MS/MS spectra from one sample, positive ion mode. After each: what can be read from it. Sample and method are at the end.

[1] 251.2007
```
#1 67.056 (248)
#2 79.054 (309) C6H7+
#3 81.070 (695) C6H9+
#4 91.054 (142) C7H7+
#5 93.069 (431) C7H9+
#6 95.050 (72)
#7 95.085 (999) C7H11+
#8 105.044 (103)
#9 105.070 (143) C8H9+
#10 107.085 (506) C8H11+
#11 108.089 (63)
#12 109.065 (74) C7H9O+
#13 109.102 (330) C8H13+
#14 117.068 (95)
#15 119.086 (67) C9H11+
#16 121.067 (82)
#17 121.101 (689) C9H13+
#18 123.118 (183) C9H15+
#19 131.086 (256) C10H11+
#20 133.101 (227) C10H13+
#21 135.081 (100) C9H11O+
#22 135.117 (418) C10H15+
#23 137.093 (63)
#24 137.132 (81) C10H17+
#25 145.101 (217)
#26 147.113 (116)
#27 149.095 (203)
#28 149.131 (181)
#29 159.116 (200)
#30 163.111 (175) C11H15O+
#31 167.107 (57) C10H15O2+
#32 173.131 (77)
#33 177.128 (79) C12H17O+
#34 181.124 (83)
#35 191.179 (84) C14H23+
#36 215.180 (85) C16H23+
```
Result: Composition C16H27O2+; not identified further. Estimated probability 1.00. RT = 7.6 min

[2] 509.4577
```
#1 81.070 (76) C6H9+
#2 83.085 (103) C6H11+
#3 93.070 (66) C7H9+
#4 95.086 (125) C7H11+
#5 97.101 (141) C7H13+
#6 107.084 (77) C8H11+
#7 109.100 (134) C8H13+
#8 111.080 (76) C7H11O+
#9 111.117 (109) C8H15+
#10 121.101 (270) C9H13+
#11 123.116 (121) C9H15+
#12 125.097 (107) C8H13O+
#13 135.117 (354) C10H15+
#14 137.132 (128) C10H17+
#15 139.111 (179) C9H15O+
#16 143.108 (40)
#17 149.132 (281) C11H17+
#18 150.136 (58)
#19 151.145 (47)
#20 153.128 (133) C10H17O+
#21 157.123 (56) C9H17O2+
#22 163.148 (138) C12H19+
#23 167.142 (105) C11H19O+
#24 177.163 (67) C13H21+
#25 181.160 (72)
#26 184.073 (42)
#27 185.153 (43) C11H21O2+
#28 219.210 (616) C16H27+
#29 220.214 (149)
#30 237.221 (999) C16H29O+
#31 238.225 (165)
#32 255.232 (185) C16H31O2+
#33 256.237 (48)
#34 473.436 (99) C32H57O2+
```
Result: Composition C32H61O4+; not identified further. Likely class: Fatty Acyls. Estimated probability 1.00. RT = 8.4 min

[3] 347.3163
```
#1 69.071 (300) C5H9+
#2 71.086 (68) C5H11+
#3 75.045 (470) C3H7O2+
#4 83.085 (579) C6H11+
#5 84.088 (41)
#6 85.100 (79) C6H13+
#7 87.044 (42) C4H7O2+
#8 93.052 (59)
#9 95.085 (50) C7H11+
#10 97.101 (999) C7H13+
#11 98.103 (73)
#12 109.101 (57) C8H13+
#13 111.117 (565) C8H15+
#14 123.081 (67) C8H11O+
#15 123.117 (53) C9H15+
#16 125.133 (99) C9H17+
#17 179.144 (203) C12H19O+
#18 255.266 (91) C17H35O+
#19 293.216 (80)
```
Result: C20H43O4+; most likely C20H42O4 as [M+H]+. No structure assigned. Estimated probability 0.94. RT = 8.4 min.
Chance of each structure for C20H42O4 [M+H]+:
  0.09 3-(2-hydroxyheptadecoxy)propane-1,2-diol, CCCCCCCCCCCCCCCC(O)COCC(O)CO
  0.03 1-O-(2R-methoxy-hexadecyl)-glycerol, CCCCCCCCCCCCCCC(COCC(O)CO)OC
  0.88 not listed

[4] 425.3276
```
#1 123.080 (41) C8H11O+
#2 179.143 (159) C12H19O+
#3 277.217 (128) C18H29O2+
#4 333.280 (999) C22H37O2+
#5 334.283 (239)
#6 351.290 (55) C22H39O3+
#7 425.328 (368) C25H45O5+ precursor
```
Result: C25H45O5+; most likely C25H44O5 as [M+H]+. No structure assigned. Likely class: Fatty Acyls. Estimated probability 0.98. RT = 8.8 min.
Chance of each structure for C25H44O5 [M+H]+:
  0.16 CCCCCc1oc(CCCCCCCCCCC(=O)OCC(O)CO)c(C)c1C (in silico)
  0.05 CCCCCc1oc(CCCCCCCCCCC(=O)OC(CO)CO)c(C)c1C (in silico)
  0.79 not listed

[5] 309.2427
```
#1 67.057 (45)
#2 79.053 (40)
#3 83.050 (45) C5H7O+
#4 93.069 (116) C7H9+
#5 95.085 (108) C7H11+
#6 97.065 (45) C6H9O+
#7 105.070 (51) C8H9+
#8 107.084 (232)
#9 109.063 (39)
#10 109.103 (129)
#11 121.102 (222) C9H13+
#12 123.082 (131)
#13 123.120 (95)
#14 125.095 (265) C8H13O+
#15 126.095 (52)
#16 133.099 (103)
#17 135.117 (171) C10H15+
#18 137.096 (229) C9H13O+
#19 137.135 (33)
#20 138.098 (50)
#21 139.112 (194) C9H15O+
#22 147.118 (51)
#23 149.131 (69)
#24 151.111 (92) C10H15O+
#25 161.134 (37)
#26 165.126 (47) C11H17O+
#27 179.140 (35)
#28 193.159 (47) C13H21O+
#29 249.220 (40) C17H29O+
#30 263.236 (108) C18H31O+
#31 273.220 (49) C19H29O+
#32 281.215 (34)
#33 291.233 (490) C19H31O2+
#34 292.239 (74) C19H32O2+•
#35 309.241 (999) C19H33O3+ precursor
```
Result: Composition C19H33O3+; not identified further. Estimated probability 0.99. RT = 8.4 min

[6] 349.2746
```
#1 109.064 (42) C7H9O+
#2 123.080 (110) C8H11O+
#3 179.143 (999) C12H19O+
#4 180.146 (123)
#5 293.210 (49) C18H29O3+
#6 349.275 (278) C22H37O3+ precursor
```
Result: Composition C22H37O3+; not identified further. Estimated probability 1.00. RT = 7.7 min

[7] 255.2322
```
#1 67.056 (82)
#2 69.070 (428) C5H9+
#3 71.085 (81) C5H11+
#4 79.054 (296) C6H7+
#5 81.070 (519) C6H9+
#6 83.051 (178)
#7 83.086 (652) C6H11+
#8 91.055 (124) C7H7+
#9 93.069 (788) C7H9+
#10 94.074 (95)
#11 95.051 (117)
#12 95.085 (662) C7H11+
#13 97.065 (568) C6H9O+
#14 97.100 (618) C7H13+
#15 105.044 (157)
#16 105.069 (65) C8H9+
#17 107.085 (999) C8H11+
#18 108.088 (93)
#19 109.101 (318) C8H13+
#20 111.081 (329) C7H11O+
#21 111.116 (91) C8H15+
#22 121.100 (905) C9H13+
#23 122.104 (104)
#24 123.118 (78)
#25 125.097 (314) C8H13O+
#26 135.117 (861) C10H15+
#27 137.134 (65)
#28 139.112 (232) C9H15O+
#29 149.131 (629)
#30 150.135 (79)
#31 153.128 (145)
#32 163.148 (343)
#33 167.143 (90) C11H19O+
#34 177.164 (183) C13H21+
#35 181.161 (107)
#36 219.211 (191) C16H27+
```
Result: Composition C16H31O2+; not identified further. Likely class: Fatty Acyls. Estimated probability 1.00. RT = 8.4 min

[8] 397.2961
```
#1 107.085 (49) C8H11+
#2 135.117 (40) C10H15+
#3 139.111 (53) C9H15O+
#4 151.112 (272) C10H15O+
#5 277.252 (41) C19H33O+
#6 305.248 (999) C20H33O2+
#7 306.252 (239)
#8 323.259 (60) C20H35O3+
#9 397.295 (245) C23H41O5+ precursor
```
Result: C23H41O5+; most likely C23H40O5 as [M+H]+. No structure assigned. Likely class: Fatty Acyls. Estimated probability 0.98. RT = 8.2 min.
Chance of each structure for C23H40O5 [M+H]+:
  0.14 CCCc1oc(CCCCCCCCCCC(=O)OCC(O)CO)c(C)c1C (in silico)
  0.08 CCCc1oc(CCCCCCCCCCC(=O)OC(CO)CO)c(C)c1C (in silico)
  0.78 not listed

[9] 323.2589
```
#1 81.070 (38) C6H9+
#2 83.085 (23) C6H11+
#3 93.070 (59) C7H9+
#4 95.085 (108) C7H11+
#5 97.065 (36) C6H9O+
#6 105.069 (27) C8H9+
#7 107.085 (130) C8H11+
#8 109.065 (53) C7H9O+
#9 109.101 (92) C8H13+
#10 111.080 (46) C7H11O+
#11 119.085 (38) C9H11+
#12 121.101 (117) C9H13+
#13 123.080 (56) C8H11O+
#14 123.117 (68) C9H15+
#15 125.095 (28) C8H13O+
#16 133.101 (51) C10H13+
#17 135.117 (168) C10H15+
#18 137.096 (51) C9H13O+
#19 137.133 (58) C10H17+
#20 139.112 (242) C9H15O+
#21 147.116 (64) C11H15+
#22 149.132 (90) C11H17+
#23 151.111 (189) C10H15O+
#24 152.116 (27)
#25 153.127 (70) C10H17O+
#26 161.133 (23) C12H17+
#27 163.148 (27) C12H19+
#28 165.127 (48) C11H17O+
#29 179.143 (29) C12H19O+
#30 263.201 (33)
#31 277.253 (99) C19H33O+
#32 281.213 (41)
#33 287.237 (22) C20H31O+
#34 305.248 (431) C20H33O2+
#35 306.252 (78)
#36 323.259 (999) C20H35O3+ precursor
```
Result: Level 3: related to the [M+H]+ ion of 6-Oxocativic acid, CC1=CC(=O)C2C(C)(C)CCCC2(C)C1CCC(C)CC(=O)O, with +H2 (+2.0157 Da). 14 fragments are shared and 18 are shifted. Likely C20H34O3, observed as [M+H]+. The formula is firmer than the structure. RT = 8.7 min

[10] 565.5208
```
#1 81.069 (43)
#2 83.085 (63) C6H11+
#3 93.070 (46) C7H9+
#4 95.086 (121) C7H11+
#5 97.065 (41) C6H9O+
#6 97.101 (113) C7H13+
#7 107.085 (48) C8H11+
#8 109.101 (126) C8H13+
#9 111.081 (63) C7H11O+
#10 111.117 (78) C8H15+
#11 121.101 (168) C9H13+
#12 123.117 (84) C9H15+
#13 125.096 (83) C8H13O+
#14 135.117 (245) C10H15+
#15 137.132 (58) C10H17+
#16 139.112 (121) C9H15O+
#17 149.132 (208) C11H17+
#18 151.148 (66) C11H19+
#19 153.128 (108) C10H17O+
#20 157.122 (43) C9H17O2+
#21 163.148 (148) C12H19+
#22 165.165 (54) C12H21+
#23 167.143 (82) C11H19O+
#24 177.163 (97) C13H21+
#25 181.159 (79) C12H21O+
#26 191.180 (59) C14H23+
#27 195.175 (58) C13H23O+
#28 209.192 (59)
#29 247.243 (467) C18H31+
#30 248.246 (92)
#31 265.253 (999) C18H33O+
#32 266.257 (179)
#33 283.264 (156) C18H35O2+
#34 284.292 (42)
#35 529.499 (111) C36H65O2+
```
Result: Composition C36H69O4+; not identified further. Likely class: Fatty Acyls. Estimated probability 1.00. RT = 9.1 min

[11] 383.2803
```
#1 67.054 (138) C5H7+
#2 79.055 (417) C6H7+
#3 81.070 (238) C6H9+
#4 91.054 (847) C7H7+
#5 93.070 (560) C7H9+
#6 95.049 (137) C6H7O+
#7 95.086 (417) C7H11+
#8 105.044 (276)
#9 105.070 (888) C8H9+
#10 107.086 (515) C8H11+
#11 117.070 (759) C9H9+
#12 119.086 (816) C9H11+
#13 121.100 (313) C9H13+
#14 128.062 (125) C10H8+•
#15 129.070 (394) C10H9+
#16 130.078 (121) C10H10+•
#17 131.085 (999) C10H11+
#18 133.101 (516) C10H13+
#19 135.118 (114)
#20 141.069 (172) C11H9+
#21 143.086 (395) C11H11+
#22 145.101 (750) C11H13+
#23 147.117 (406) C11H15+
#24 155.084 (125) C12H11+
#25 157.100 (242) C12H13+
#26 159.117 (412) C12H15+
#27 161.133 (215) C12H17+
#28 165.126 (278) C11H17O+
#29 169.102 (134) C13H13+
#30 171.115 (213) C13H15+
#31 173.132 (212) C13H17+
#32 183.114 (123)
#33 185.131 (181) C14H17+
#34 201.164 (162) C15H21+
#35 291.232 (681) C19H31O2+
#36 295.243 (133)
```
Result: C22H39O5+; most likely C22H38O5 as [M+H]+. No structure assigned. Estimated probability 0.82. RT = 8.0 min.
Chance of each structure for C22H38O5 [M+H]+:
  0.06 CCCCCC(O)C=CC1C(O)CC(O)C1CC=CCCCCOC(C)=O
  0.05 CCOC1CC(O)C(CC=CCCCC(=O)O)C1C=CCCCCCCO
  0.04 17(R)-17-F2t-dihomo-IsoP, CCCCCC(O)C=CC1C(O)CC(O)C1CC=CCCCCCC(=O)O
  0.04 7(RS)-7-F2t-dihomo-IsoP (LMFA03110363), CCCCCC=CCC1C(O)CC(O)C1C=CC(O)CCCCCC(=O)O
  0.04 misoprostol, CCCCC(C)(O)CC=CC1C(O)CC(=O)C1CCCCCCC(=O)OC
  0.77 not listed

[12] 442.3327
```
#1 86.096 (657) C5H12N+
#2 91.054 (175) C7H7+
#3 93.068 (129)
#4 105.070 (320) C8H9+
#5 107.085 (187) C8H11+
#6 117.069 (273) C9H9+
#7 119.086 (323) C9H11+
#8 121.101 (94) C9H13+
#9 129.070 (235) C10H9+
#10 131.085 (351) C10H11+
#11 132.101 (999) C6H14NO2+
#12 133.101 (284) C10H13+
#13 135.116 (133) C10H15+
#14 136.047 (107)
#15 140.068 (375)
#16 141.070 (172)
#17 143.085 (208) C11H11+
#18 145.101 (393) C11H13+
#19 147.118 (183) C11H15+
#20 157.105 (195)
#21 159.119 (219)
#22 169.101 (232) C13H13+
#23 171.114 (237)
#24 172.123 (87)
#25 173.132 (108) C13H17+
#26 181.101 (117) C14H13+
#27 183.116 (137) C14H15+
#28 185.133 (153) C14H17+
#29 187.149 (92) C14H19+
#30 201.163 (113) C15H21+
#31 213.162 (110) C16H21+
#32 215.178 (139) C16H23+
#33 223.144 (119)
#34 227.178 (108) C17H23+
#35 293.229 (125)
#36 311.235 (234) C22H31O+
```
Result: C28H44NO3+; most likely C28H43NO3 as [M+H]+. No structure assigned. Likely class: Carboxylic acids and derivatives. Estimated probability 0.91. RT = 8.5 min

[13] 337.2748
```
#1 79.054 (53) C6H7+
#2 81.069 (106) C6H9+
#3 83.086 (42) C6H11+
#4 93.070 (90) C7H9+
#5 95.049 (46) C6H7O+
#6 95.085 (98) C7H11+
#7 97.066 (39)
#8 99.080 (41) C6H11O+
#9 107.085 (145) C8H11+
#10 109.064 (106) C7H9O+
#11 109.101 (103) C8H13+
#12 111.079 (41) C7H11O+
#13 119.085 (75) C9H11+
#14 121.101 (80) C9H13+
#15 123.079 (43)
#16 123.118 (57) C9H15+
#17 133.100 (41) C10H13+
#18 135.118 (86)
#19 147.117 (83) C11H15+
#20 149.133 (131) C11H17+
#21 151.111 (46) C10H15O+
#22 153.128 (112) C10H17O+
#23 161.133 (64) C12H17+
#24 163.149 (50) C12H19+
#25 165.127 (466) C11H17O+
#26 166.130 (43)
#27 167.142 (88) C11H19O+
#28 179.144 (44)
#29 184.071 (44)
#30 221.190 (314) C15H25O+
#31 222.193 (60)
#32 263.201 (56) C17H27O2+
#33 291.267 (93) C20H35O+
#34 319.263 (577) C21H35O2+
#35 320.268 (118)
#36 337.275 (999) C21H37O3+ precursor
```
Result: C21H37O3+; most likely C21H36O3 as [M+H]+. No structure assigned. Estimated probability 0.74. RT = 9.0 min.
Chance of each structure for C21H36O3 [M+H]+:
  0.10 3-Methyl-5-pentyl-2-furanundecanoic acid, CCCCCc1cc(C)c(CCCCCCCCCCC(=O)O)o1
  0.90 not listed

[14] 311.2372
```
#1 105.070 (100) C8H9+
#2 107.085 (104) C8H11+
#3 117.069 (107) C9H9+
#4 129.069 (137) C10H9+
#5 131.086 (240) C10H11+
#6 133.101 (100) C10H13+
#7 141.069 (131) C11H9+
#8 143.085 (204) C11H11+
#9 145.101 (186) C11H13+
#10 147.117 (101) C11H15+
#11 155.085 (117) C12H11+
#12 157.101 (217) C12H13+
#13 159.081 (317) C11H11O+
#14 159.118 (110)
#15 169.102 (200)
#16 171.117 (203) C13H15+
#17 181.102 (119) C14H13+
#18 183.116 (197) C14H15+
#19 185.133 (183) C14H17+
#20 195.117 (109) C15H15+
#21 197.132 (125) C15H17+
#22 199.110 (96)
#23 199.148 (94) C15H19+
#24 201.164 (76) C15H21+
#25 209.133 (167) C16H17+
#26 211.148 (165) C16H19+
#27 213.129 (109)
#28 213.164 (131) C16H21+
#29 223.149 (135) C17H19+
#30 225.163 (79) C17H21+
#31 227.181 (104)
#32 237.163 (96) C18H21+
#33 267.210 (164) C20H27+
#34 293.226 (549) C22H29+
#35 294.230 (131)
#36 311.237 (999) C22H31O+ precursor
```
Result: Tentative composition C22H31O+. Estimated probability 0.88. RT = 8.1 min

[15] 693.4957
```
#1 146.982 (134) C2H5NaO4P+
#2 510.429 (999)
#3 511.433 (336)
#4 512.437 (66)
#5 634.421 (539) C34H62NNaO6P+
#6 635.425 (197)
#7 693.495 (358) C37H71N2NaO6P+ precursor
```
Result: [M+Na]+ of SM 32:3;O2, C37H71N2O6P. Estimated probability 0.95. RT = 9.0 min

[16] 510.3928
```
#1 86.097 (73) C5H12N+
#2 104.107 (607) C5H14NO+
#3 105.110 (43)
#4 125.000 (219) C2H6O4P+
#5 155.010 (106) C3H8O5P+
#6 173.022 (61)
#7 184.074 (729) C5H15NO4P+
#8 185.074 (59)
#9 240.097 (50)
#10 341.305 (999) C21H41O3+
#11 342.310 (151)
#12 508.375 (124)
#13 510.393 (643) C26H57NO6P+ precursor
```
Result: C26H57NO6P+; most likely C26H56NO6P as [M+H]+. No structure assigned. Likely class: Glycerophospholipids. Estimated probability 0.97. RT = 7.8 min

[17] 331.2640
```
#1 79.055 (176) C6H7+
#2 81.070 (315) C6H9+
#3 91.054 (373) C7H7+
#4 93.069 (386) C7H9+
#5 95.085 (541) C7H11+
#6 105.070 (526) C8H9+
#7 107.085 (374) C8H11+
#8 109.101 (318) C8H13+
#9 117.069 (139) C9H9+
#10 119.086 (790) C9H11+
#11 121.101 (539) C9H13+
#12 123.115 (189)
#13 129.069 (109) C10H9+
#14 131.085 (268) C10H11+
#15 133.101 (964) C10H13+
#16 135.117 (523) C10H15+
#17 145.101 (362) C11H13+
#18 147.116 (798) C11H15+
#19 149.132 (350) C11H17+
#20 159.117 (263) C12H15+
#21 161.132 (741) C12H17+
#22 163.147 (146)
#23 171.116 (102) C13H15+
#24 173.133 (214) C13H17+
#25 175.148 (533) C13H19+
#26 176.153 (103)
#27 187.148 (160) C14H19+
#28 189.164 (272) C14H21+
#29 203.179 (292) C15H23+
#30 235.169 (155) C15H23O2+
#31 247.169 (180) C16H23O2+
#32 249.184 (254) C16H25O2+
#33 261.186 (147) C17H25O2+
#34 275.202 (103) C18H27O2+
#35 289.215 (183) C19H29O2+
#36 331.264 (999) C22H35O2+ precursor
```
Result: Composition C22H35O2+; not identified further. Estimated probability 1.00. RT = 8.7 min

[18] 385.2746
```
#1 67.054 (147) C5H7+
#2 79.054 (464) C6H7+
#3 81.070 (261) C6H9+
#4 91.054 (999) C7H7+
#5 93.070 (656) C7H9+
#6 95.049 (120) C6H7O+
#7 95.085 (254) C7H11+
#8 105.045 (334)
#9 105.070 (767) C8H9+
#10 107.085 (366) C8H11+
#11 109.065 (84) C7H9O+
#12 115.052 (94)
#13 117.070 (550) C9H9+
#14 119.085 (666) C9H11+
#15 120.090 (81)
#16 121.100 (209) C9H13+
#17 128.062 (175) C10H8+•
#18 129.068 (356)
#19 130.077 (116) C10H10+•
#20 131.085 (833) C10H11+
#21 133.101 (433) C10H13+
#22 141.072 (136)
#23 142.074 (97)
#24 143.085 (244) C11H11+
#25 145.101 (436) C11H13+
#26 147.117 (284) C11H15+
#27 149.010 (105)
#28 149.094 (85)
#29 157.099 (156)
#30 159.118 (287)
#31 161.132 (98) C12H17+
#32 165.126 (82)
#33 171.117 (121) C13H15+
#34 173.133 (139) C13H17+
#35 291.233 (281) C19H31O2+
#36 385.275 (553) C25H37O3+ precursor
```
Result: Composition C25H37O3+; not identified further. Estimated probability 1.00. RT = 8.0 min

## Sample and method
Source given for the study: food metagenome
Mass spectrometer: maXis
Material: silversides 12
Method: dilution 1x
Dataset: GFOP - subsets - Qemistree
Tags: food, global foodomics
Repository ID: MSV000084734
